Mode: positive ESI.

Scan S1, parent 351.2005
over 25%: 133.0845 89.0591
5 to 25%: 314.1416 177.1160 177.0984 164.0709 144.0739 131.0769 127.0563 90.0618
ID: Not annotated. Retention time: 135 s.

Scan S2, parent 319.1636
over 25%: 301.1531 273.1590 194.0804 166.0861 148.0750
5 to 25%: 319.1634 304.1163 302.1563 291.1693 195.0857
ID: Ion C17H23N2O4+, likely [M+H]+ of C17H22N2O4; structure open. Retention time: 149 s.
Peak formulas, by exact mass: 148.0750 C9H10NO+; 166.0861 C9H12NO2+; 194.0804 C10H12NO3+; 273.1590 C16H21N2O2+ (loss of CH2O2); 291.1693 C16H23N2O3+ (loss of CO); 319.1634 precursor

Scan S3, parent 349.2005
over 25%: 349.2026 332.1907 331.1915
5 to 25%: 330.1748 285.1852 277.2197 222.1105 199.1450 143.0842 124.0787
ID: The ion is C20H29O5+. Retention time: 153 s.
Peak formulas, by exact mass: 285.1852 C19H25O2+ (loss of CH2O2 + H2O); 331.1915 C20H27O4+ (loss of H2O); 349.2026 precursor

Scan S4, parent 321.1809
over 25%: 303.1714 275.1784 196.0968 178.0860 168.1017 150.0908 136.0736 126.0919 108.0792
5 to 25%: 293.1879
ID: Ion C17H25N2O4+, likely [M+H]+ of C17H24N2O4; structure open. Retention time: 157 s.
Peak formulas, by exact mass: 126.0919 C7H12NO+; 150.0908 C9H12NO+; 168.1017 C9H14NO2+; 178.0860 C10H12NO2+; 196.0968 C10H14NO3+; 303.1714 C17H23N2O3+ (loss of H2O)

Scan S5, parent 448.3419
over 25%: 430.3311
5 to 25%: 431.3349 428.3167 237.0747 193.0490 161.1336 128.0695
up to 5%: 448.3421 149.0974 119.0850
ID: The ion is C27H46NO4+. Class: Steroids and steroid derivatives. Retention time: 178 s.
Peak formulas, by exact mass: 193.0490 C10H9O4+; 430.3311 C27H44NO3+ (loss of H2O); 448.3421 precursor

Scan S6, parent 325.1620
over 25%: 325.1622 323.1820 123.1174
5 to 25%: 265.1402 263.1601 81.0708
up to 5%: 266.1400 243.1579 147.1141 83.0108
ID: Ion C15H26NaO6+, likely [M+Na]+ of C15H26O6; structure open. Retention time: 200 s.
Peak formulas, by exact mass: 81.0708 C6H9+; 83.0108 C2H4NaO2+; 123.1174 C9H15+; 265.1402 C13H22NaO4+ (loss of C2H4O2); 325.1622 precursor
Chance of each structure for C15H26O6 [M+Na]+: 2,2-bis(acetyloxymethyl)heptyl acetate, CCCCCC(COC(C)=O)(COC(C)=O)COC(C)=O: 8%; (3,6-diacetyloxy-2,4-dimethylheptyl) acetate, CC(=O)OCC(C)C(OC(C)=O)C(C)CC(C)OC(C)=O: 8%; none of these: 84%

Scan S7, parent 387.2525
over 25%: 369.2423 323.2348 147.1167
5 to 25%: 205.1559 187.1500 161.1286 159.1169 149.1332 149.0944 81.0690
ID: The ion is C24H35O4+. Class: Steroids and steroid derivatives. Retention time: 200 s.
Peak formulas, by exact mass: 81.0690 C6H9+; 147.1167 C11H15+; 149.1332 C11H17+; 159.1169 C12H15+; 369.2423 C24H33O3+ (loss of H2O)
Chance of each structure for C24H34O4 [M+H]+: Bufalin, CC12CCC(O)CC1CCC1C2CCC2(C)C(c3ccc(=O)oc3)CCC12O: 10%; CC12CCC(O)CC1CCC1C2CCC2(C)C3CCC12OC=C3C=CC(=O)O: 9%; 3,12-Dioxo-5beta-chol-14-en-24-oic Acid, CC(CCC(=O)O)C1CC=C2C3CCC4CC(=O)CCC4(C)C3CC(=O)C21C: 6%; CC12CCC(O)CC1CCC1C2CCC2(C)C1CC(O)C2c1ccc(=O)oc1: 6%; none of these: 69%

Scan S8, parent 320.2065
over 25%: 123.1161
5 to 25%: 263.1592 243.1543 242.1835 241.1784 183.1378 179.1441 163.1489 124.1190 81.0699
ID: Ion C15H30NO6+, likely [M+NH4]+ of C15H26O6; structure open. This ion alone may not settle the call. Retention time: 200 s.
Peak formulas, by exact mass: 81.0699 C6H9+; 123.1161 C9H15+; 163.1489 C12H19+; 183.1378 C11H19O2+

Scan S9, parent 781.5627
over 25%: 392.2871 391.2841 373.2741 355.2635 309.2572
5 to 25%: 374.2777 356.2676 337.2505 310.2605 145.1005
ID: The ion is C48H77O8+. Class: Steroids and steroid derivatives. Retention time: 209 s.
Peak formulas, by exact mass: 145.1005 C11H13+; 309.2572 C23H33+; 355.2635 C24H35O2+; 373.2741 C24H37O3+; 391.2841 C24H39O4+

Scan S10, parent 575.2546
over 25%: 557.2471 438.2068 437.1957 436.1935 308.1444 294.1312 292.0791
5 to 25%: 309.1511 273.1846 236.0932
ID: Ion C33H36FN2O6+, likely [M+H]+ of C33H35FN2O6; structure open. Retention time: 215 s.
Peak formulas, by exact mass: 236.0932 C9H15FNO5+; 273.1846 C18H25O2+; 309.1511 C23H19N+•; 437.1957 C26H29O6+
Chance of each structure for C33H35FN2O6 [M+H]+: CC(C)C1(C(=O)Nc2ccccc2)C(=O)N(CCC(O)CC(O)CC(=O)O)C(c2ccc(F)cc2)=C1c1ccccc1: 48%; none of these: 52%

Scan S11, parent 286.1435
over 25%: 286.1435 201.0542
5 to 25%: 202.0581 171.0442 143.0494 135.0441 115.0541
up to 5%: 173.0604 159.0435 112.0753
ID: Putatively Piperine (C17H19NO3, [M+H]+): O=C(C=CC=Cc1ccc2c(c1)OCO2)N1CCCCC1. Compound class: Alkaloids and derivatives. Retention time: 216 s.
Peak formulas, by exact mass: 112.0753 C6H10NO+ (*C(=O)N1CCCCC1); 115.0541 C9H7+; 135.0441 C8H7O2+; 143.0494 C10H7O+; 159.0435 C10H7O2+; 171.0442 C11H7O2+; 173.0604 C11H9O2+ (*C=CC=Cc1ccc2c(c1)OCO2); 201.0542 C12H9O3+ (*C(=O)C=CC=Cc1ccc2c(c1)OCO2); 286.1435 precursor

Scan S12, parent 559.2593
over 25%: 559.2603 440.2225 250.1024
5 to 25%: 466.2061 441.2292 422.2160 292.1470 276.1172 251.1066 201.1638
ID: Ion C33H36FN2O5+, likely [M+H]+ of C33H35FN2O5; structure open. Class: Pyrroles. Retention time: 224 s.
Peak formulas, by exact mass: 201.1638 C15H21+; 250.1024 C17H13FN+; 292.1470 C17H21FO3+•; 441.2292 C29H31NO3+•; 466.2061 C30H27FN2O2+•; 559.2603 precursor

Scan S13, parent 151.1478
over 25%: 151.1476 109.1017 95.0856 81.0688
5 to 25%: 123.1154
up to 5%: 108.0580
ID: The ion is C11H19+. Retention time: 228 s.
Peak formulas, by exact mass: 95.0856 C7H11+ (loss of C4H8); 109.1017 C8H13+ (loss of C3H6); 151.1476 precursor

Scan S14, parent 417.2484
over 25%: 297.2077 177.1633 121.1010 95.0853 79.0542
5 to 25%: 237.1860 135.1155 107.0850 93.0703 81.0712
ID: Ion C21H37O8+, likely [M+H]+ of C21H36O8; structure open. Class: Carboxylic acids and derivatives. Retention time: 230 s.
Peak formulas, by exact mass: 79.0542 C6H7+; 93.0703 C7H9+; 95.0853 C7H11+; 107.0850 C8H11+; 121.1010 C9H13+; 177.1633 C13H21+

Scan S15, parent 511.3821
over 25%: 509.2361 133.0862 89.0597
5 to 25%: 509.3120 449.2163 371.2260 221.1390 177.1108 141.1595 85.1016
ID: Ion C26H55O9+, likely [M+H]+ of C26H54O9; structure open. Class: Organooxygen compounds. Retention time: 232 s.
Peak formulas, by exact mass: 85.1016 C6H13+; 89.0597 C4H9O2+; 133.0862 C6H13O3+; 221.1390 C10H21O5+
Chance of each structure for C26H54O9 [M+H]+: CCCCCCCCCCOCCOCCOCCOCCOCCOCCOCCOCCO: 30%; CC(C)CCCCCCCOCCOCCOCCOCCOCCOCCOCCOCCO: 4%; CCCCCC(CCC)COCCOCCOCCOCCOCCOCCOCCOCCO: 4%; none of these: 62%

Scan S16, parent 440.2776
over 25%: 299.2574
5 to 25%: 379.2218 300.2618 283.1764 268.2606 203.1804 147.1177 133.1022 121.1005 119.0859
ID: Level 3: LPE 15:0 | C20H42NO7P | [M+H]+. Retention time: 234 s.
Peak formulas, by exact mass: 119.0859 C9H11+; 121.1005 C9H13+; 147.1177 C11H15+; 299.2574 C18H35O3+

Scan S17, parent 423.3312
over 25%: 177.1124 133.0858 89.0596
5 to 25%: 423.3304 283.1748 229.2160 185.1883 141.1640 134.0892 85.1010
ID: Ion C22H47O7+, likely [M+H]+ of C22H46O7; structure open. Class: Organooxygen compounds. Retention time: 239 s.
Peak formulas, by exact mass: 85.1010 C6H13+; 89.0596 C4H9O2+; 133.0858 C6H13O3+; 141.1640 C10H21+; 177.1124 C8H17O4+; 229.2160 C14H29O2+; 283.1748 C12H27O7+; 423.3304 precursor
Chance of each structure for C22H46O7 [M+H]+: CCCCCCCCCCOCCOCCOCCOCCOCCOCCO: 61%; CCCCCC(CCC)COCCOCCOCCOCCOCCOCCO: 5%; none of these: 34%

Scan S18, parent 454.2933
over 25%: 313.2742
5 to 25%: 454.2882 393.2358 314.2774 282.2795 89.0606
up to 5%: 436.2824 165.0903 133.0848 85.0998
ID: Fragments are those of a lysophosphatidylethanolamine. Mass fits LPE 16:0, C21H44NO7P, as [M+H]+. Retention time: 249 s.
Peak formulas, by exact mass: 89.0606 C4H9O2+; 165.0903 C10H13O2+; 282.2795 C18H36NO+; 313.2742 C19H37O3+; 454.2882 precursor

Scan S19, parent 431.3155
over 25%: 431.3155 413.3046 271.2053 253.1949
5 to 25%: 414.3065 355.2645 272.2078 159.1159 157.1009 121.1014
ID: The ion is C27H43O4+. Class: Steroids and steroid derivatives. Retention time: 267 s.
Peak formulas, by exact mass: 121.1014 C9H13+; 157.1009 C12H13+; 159.1159 C12H15+; 253.1949 C19H25+; 271.2053 C19H27O+; 413.3046 C27H41O3+ (loss of H2O); 431.3155 precursor

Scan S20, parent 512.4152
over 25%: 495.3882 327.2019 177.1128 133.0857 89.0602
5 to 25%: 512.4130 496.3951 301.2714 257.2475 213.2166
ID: Ion C26H58NO8+, likely [M+NH4]+ of C26H54O8; structure open. Class: Organooxygen compounds. Retention time: 278 s.
Peak formulas, by exact mass: 89.0602 C4H9O2+; 133.0857 C6H13O3+; 177.1128 C8H17O4+; 257.2475 C16H33O2+; 327.2019 C14H31O8+; 495.3882 C26H55O8+ (loss of NH3); 512.4130 precursor
Chance of each structure for C26H54O8 [M+NH4]+: Dodecylheptaglycol, CCCCCCCCCCCCOCCOCCOCCOCCOCCOCCOCCO: 30%; none of these: 70%

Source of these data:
Source: Homo sapiens
Acquired on: maXis
Preparation in this study: Fecal extracts analysed by untargeted LC-MS/MS on a Bruker maXis qTOF mass spectrometer.
Sample metadata: plant types per week: fewer than 5; material: feces; method: maXis qTOF LC-MS/MS
Project: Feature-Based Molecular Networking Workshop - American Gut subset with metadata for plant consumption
Tags: AMG, workshop, feature-based molecular networking
